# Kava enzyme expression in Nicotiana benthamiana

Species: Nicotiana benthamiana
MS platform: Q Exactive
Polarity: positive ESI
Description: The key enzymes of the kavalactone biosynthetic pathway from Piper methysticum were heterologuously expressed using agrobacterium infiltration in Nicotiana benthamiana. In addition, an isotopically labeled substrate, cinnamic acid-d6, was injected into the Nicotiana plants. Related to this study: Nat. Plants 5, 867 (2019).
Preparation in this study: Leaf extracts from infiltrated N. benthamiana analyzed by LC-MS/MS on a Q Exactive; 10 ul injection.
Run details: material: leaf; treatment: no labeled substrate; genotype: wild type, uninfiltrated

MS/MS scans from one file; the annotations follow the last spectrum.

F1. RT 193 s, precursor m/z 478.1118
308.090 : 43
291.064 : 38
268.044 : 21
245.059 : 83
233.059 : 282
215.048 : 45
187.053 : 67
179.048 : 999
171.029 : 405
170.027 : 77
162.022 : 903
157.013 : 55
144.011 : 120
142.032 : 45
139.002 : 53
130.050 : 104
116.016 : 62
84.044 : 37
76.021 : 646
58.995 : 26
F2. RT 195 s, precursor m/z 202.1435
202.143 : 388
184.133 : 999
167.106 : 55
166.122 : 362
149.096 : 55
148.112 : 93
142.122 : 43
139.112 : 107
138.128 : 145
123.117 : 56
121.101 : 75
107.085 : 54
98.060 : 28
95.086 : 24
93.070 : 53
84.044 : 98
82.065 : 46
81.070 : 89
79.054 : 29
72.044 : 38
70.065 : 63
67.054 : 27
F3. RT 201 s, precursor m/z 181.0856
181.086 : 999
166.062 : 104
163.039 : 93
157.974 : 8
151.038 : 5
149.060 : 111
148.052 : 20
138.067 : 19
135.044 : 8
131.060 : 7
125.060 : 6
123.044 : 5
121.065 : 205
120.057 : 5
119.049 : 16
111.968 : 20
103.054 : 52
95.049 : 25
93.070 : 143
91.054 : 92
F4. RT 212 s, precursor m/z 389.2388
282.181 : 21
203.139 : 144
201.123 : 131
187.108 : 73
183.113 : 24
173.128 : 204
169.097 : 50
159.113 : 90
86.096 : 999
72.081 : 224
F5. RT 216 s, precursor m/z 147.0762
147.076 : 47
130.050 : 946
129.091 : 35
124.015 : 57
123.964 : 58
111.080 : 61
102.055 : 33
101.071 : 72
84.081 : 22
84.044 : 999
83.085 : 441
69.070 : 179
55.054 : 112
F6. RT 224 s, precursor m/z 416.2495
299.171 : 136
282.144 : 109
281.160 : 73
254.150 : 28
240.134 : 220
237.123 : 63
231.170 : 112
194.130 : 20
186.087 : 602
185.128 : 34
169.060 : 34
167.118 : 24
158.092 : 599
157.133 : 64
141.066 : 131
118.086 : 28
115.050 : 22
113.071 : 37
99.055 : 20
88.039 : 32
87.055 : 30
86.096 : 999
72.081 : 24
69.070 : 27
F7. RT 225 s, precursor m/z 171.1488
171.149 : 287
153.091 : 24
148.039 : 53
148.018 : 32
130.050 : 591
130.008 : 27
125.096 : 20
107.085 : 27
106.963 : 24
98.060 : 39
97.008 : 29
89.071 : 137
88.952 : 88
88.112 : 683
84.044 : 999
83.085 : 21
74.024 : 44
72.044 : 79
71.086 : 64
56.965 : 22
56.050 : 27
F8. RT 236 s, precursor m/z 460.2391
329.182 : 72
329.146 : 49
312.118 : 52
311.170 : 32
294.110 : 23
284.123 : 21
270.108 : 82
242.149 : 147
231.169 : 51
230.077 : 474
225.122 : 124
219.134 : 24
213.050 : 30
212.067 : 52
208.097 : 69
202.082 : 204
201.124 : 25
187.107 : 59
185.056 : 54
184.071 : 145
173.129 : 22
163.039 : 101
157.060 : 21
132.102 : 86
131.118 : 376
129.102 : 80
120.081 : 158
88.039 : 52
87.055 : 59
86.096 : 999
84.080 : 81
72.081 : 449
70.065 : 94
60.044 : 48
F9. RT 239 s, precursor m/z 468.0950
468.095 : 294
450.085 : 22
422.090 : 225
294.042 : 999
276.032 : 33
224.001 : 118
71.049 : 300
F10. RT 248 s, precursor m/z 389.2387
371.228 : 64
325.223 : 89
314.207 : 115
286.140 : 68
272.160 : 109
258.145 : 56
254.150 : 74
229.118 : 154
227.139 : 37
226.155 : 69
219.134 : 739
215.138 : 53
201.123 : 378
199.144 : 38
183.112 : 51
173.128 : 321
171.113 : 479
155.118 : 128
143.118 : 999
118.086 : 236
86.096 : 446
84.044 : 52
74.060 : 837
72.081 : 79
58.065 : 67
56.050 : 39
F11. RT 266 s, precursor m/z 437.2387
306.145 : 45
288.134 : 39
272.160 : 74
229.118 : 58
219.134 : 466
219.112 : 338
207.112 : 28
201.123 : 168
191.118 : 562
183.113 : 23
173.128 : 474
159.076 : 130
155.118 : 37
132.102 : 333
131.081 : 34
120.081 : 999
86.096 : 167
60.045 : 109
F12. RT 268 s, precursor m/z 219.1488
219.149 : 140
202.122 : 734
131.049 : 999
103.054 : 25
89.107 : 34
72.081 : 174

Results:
F1 (478.1118): Likely formula C17H23N3O11S ([M+H]+, ion C17H24N3O11S+). Likely class: Carboxylic acids and derivatives. (p = 0.95).
Peak assignments: 76.021: C2H6NS+ | 116.016: C4H6NOS+ | 130.050: C5H8NO3+ | 142.032: C6H8NOS+ | 144.011: C5H6NO2S+ | 157.013: C6H5O5+ | 162.022: C5H8NO3S+ | 170.027: C7H8NO2S+ | 171.029: C7H7O5+ | 215.048: C8H11N2O3S+ | 308.090: C10H18N3O6S+
F2 (202.1435): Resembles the [M+H]+ spectrum of swainsonine (OC1CN2CCCC(O)C2C1O, m/z 174.1125); the precursor differs by +C2H4. So [M+H]+ of C10H19NO3. The scaffold is a hypothesis.
Peak assignments: 67.054: C5H7+ | 70.065: C4H8N+ | 79.054: C6H7+ | 81.070: C6H9+ | 82.065: C5H8N+ | 93.070: C7H9+ | 95.086: C7H11+ | 107.085: C8H11+ | 121.101: C9H13+ | 138.128: C9H16N+ | 148.112: C10H14N+ | 166.122: C10H16NO+ | 184.133: C10H18NO2+ | 202.143: C10H20NO3+ precursor
F3 (181.0856): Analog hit: IsoFerulic acid | COc1ccc(C=CC(=O)O)cc1O | [M+H-H2O]+ | delta +4.0313 | +H4. Ion formula C10H13O3+. The scaffold is a hypothesis.
Peak assignments: 91.054: C7H7+ | 93.070: C7H9+ | 103.054: C8H7+ | 119.049: C8H7O+ | 121.065: C8H9O+ | 135.044: C8H7O2+ | 149.060: C9H9O2+ | 166.062: C9H10O3+• | 181.086: C10H13O3+ precursor
F4 (389.2388): Likely formula C17H32N4O6 ([M+H]+, ion C17H33N4O6+).
Peak assignments: 72.081: C4H10N+ | 86.096: C5H12N+ | 159.113: C7H15N2O2+ | 169.097: C8H13N2O2+ | 173.128: C8H17N2O2+ | 187.108: C8H15N2O3+ | 201.123: C9H17N2O3+ | 203.139: C9H19N2O3+
F5 (147.0762): The ion is C5H11N2O3+. Possibly formed in the source.
Peak assignments: 55.054: C4H7+ | 84.044: C4H6NO+ | 101.071: C4H9N2O+ | 130.050: C5H8NO3+ | 147.076: C5H11N2O3+ precursor
F6 (416.2495): Likely formula C18H33N5O6 ([M+H]+, ion C18H34N5O6+).
Peak assignments: 86.096: C5H12N+ | 141.066: C6H9N2O2+ | 157.133: C8H17N2O+ | 158.092: C6H12N3O2+ | 186.087: C7H12N3O3+ | 231.170: C11H23N2O3+ | 237.123: C12H17N2O3+ | 240.134: C11H18N3O3+ | 281.160: C13H21N4O3+ | 282.144: C13H20N3O4+ | 299.171: C13H23N4O4+
Possible structures for C18H33N5O6 [M+H]+ (probability): 0.14 CCC(C)C(NC(=O)C(C)NC(=O)C(N)CC(N)=O)C(=O)NC(C(=O)O)C(C)C (in silico) | 0.04 CC(C)CC(NC(=O)C(C)NC(=O)C(N)CC(N)=O)C(=O)NC(C(=O)O)C(C)C (in silico) | 0.82 not listed
F7 (171.1488): The ion is C9H19N2O+. Possibly formed in the source.
Peak assignments: 71.086: C5H11+ | 72.044: C3H6NO+ | 84.044: C4H6NO+ | 88.112: C5H14N+ | 89.071: C3H9N2O+ | 171.149: C9H19N2O+ precursor
F8 (460.2391): Likely formula C19H33N5O8 ([M+H]+, ion C19H34N5O8+).
Peak assignments: 60.044: C2H6NO+ | 70.065: C4H8N+ | 72.081: C4H10N+ | 84.080: C5H10N+ | 86.096: C5H12N+ | 87.055: C3H7N2O+ | 88.039: C3H6NO2+ | 120.081: C8H10N+ | 129.102: C6H13N2O+ | 131.118: C6H15N2O+ | 132.102: C6H14NO2+ | 163.039: C9H7O3+ | 184.071: C7H10N3O3+ | 185.056: C7H9N2O4+ | 187.107: C8H15N2O3+ | 202.082: C7H12N3O4+ | 208.097: C11H14NO3+ | 212.067: C8H10N3O4+ | 225.122: C11H17N2O3+ | 230.077: C8H12N3O5+ | 231.169: C11H23N2O3+ | 242.149: C11H20N3O3+ | 270.108: C11H16N3O5+ | 312.118: C13H18N3O6+ | 329.182: C14H25N4O5+
Possible structures for C19H33N5O8 [M+H]+ (probability): 0.09 CC(C)CC(NC(=O)C(NC(=O)C(CC(=O)O)NC(=O)C(N)CC(N)=O)C(C)C)C(=O)O (in silico) | 0.03 CCC(C)C(NC(=O)C(NC(=O)C(CC(=O)O)NC(=O)C(N)CC(N)=O)C(C)C)C(=O)O (in silico) | 0.88 not listed
F9 (468.0950): Formula only (level 4): ion C20H22NO10S+; adduct uncertain.
Peak assignments: 71.049: C4H7O+ | 224.001: C9H6NO4S+ | 294.042: C13H12NO5S+ | 422.090: C19H20NO8S+ | 468.095: C20H22NO10S+ precursor
F10 (389.2387): Likely formula C17H32N4O6 ([M+H]+, ion C17H33N4O6+). (p = 1.00).
Peak assignments: 58.065: C3H8N+ | 72.081: C4H10N+ | 74.060: C3H8NO+ | 84.044: C4H6NO+ | 86.096: C5H12N+ | 118.086: C5H12NO2+ | 143.118: C7H15N2O+ | 155.118: C8H15N2O+ | 171.113: C8H15N2O2+ | 173.128: C8H17N2O2+ | 201.123: C9H17N2O3+ | 215.138: C10H19N2O3+ | 219.134: C9H19N2O4+ | 226.155: C11H20N3O2+ | 229.118: C10H17N2O4+ | 254.150: C12H20N3O3+ | 258.145: C11H20N3O4+ | 272.160: C12H22N3O4+ | 286.140: C12H20N3O5+ | 314.207: C15H28N3O4+ | 325.223: C16H29N4O3+ | 371.228: C17H31N4O5+
F11 (437.2387): Likely formula C21H32N4O6 ([M+H]+, ion C21H33N4O6+). Likely class: Polypeptides. (p = 1.00).
Peak assignments: 60.045: C2H6NO+ | 86.096: C5H12N+ | 120.081: C8H10N+ | 132.102: C6H14NO2+ | 159.076: C6H11N2O3+ | 173.128: C8H17N2O2+ | 191.118: C11H15N2O+ | 201.123: C9H17N2O3+ | 219.112: C12H15N2O2+ | 219.134: C9H19N2O4+ | 229.118: C10H17N2O4+ | 272.160: C12H22N3O4+ | 306.145: C15H20N3O4+
F12 (219.1488): The ion is C13H19N2O+. Likely class: Cinnamic acids and derivatives. Possibly formed in the source. (p = 1.00).
Peak assignments: 72.081: C4H10N+ | 131.049: C9H7O+ | 202.122: C13H16NO+ | 219.149: C13H19N2O+ precursor
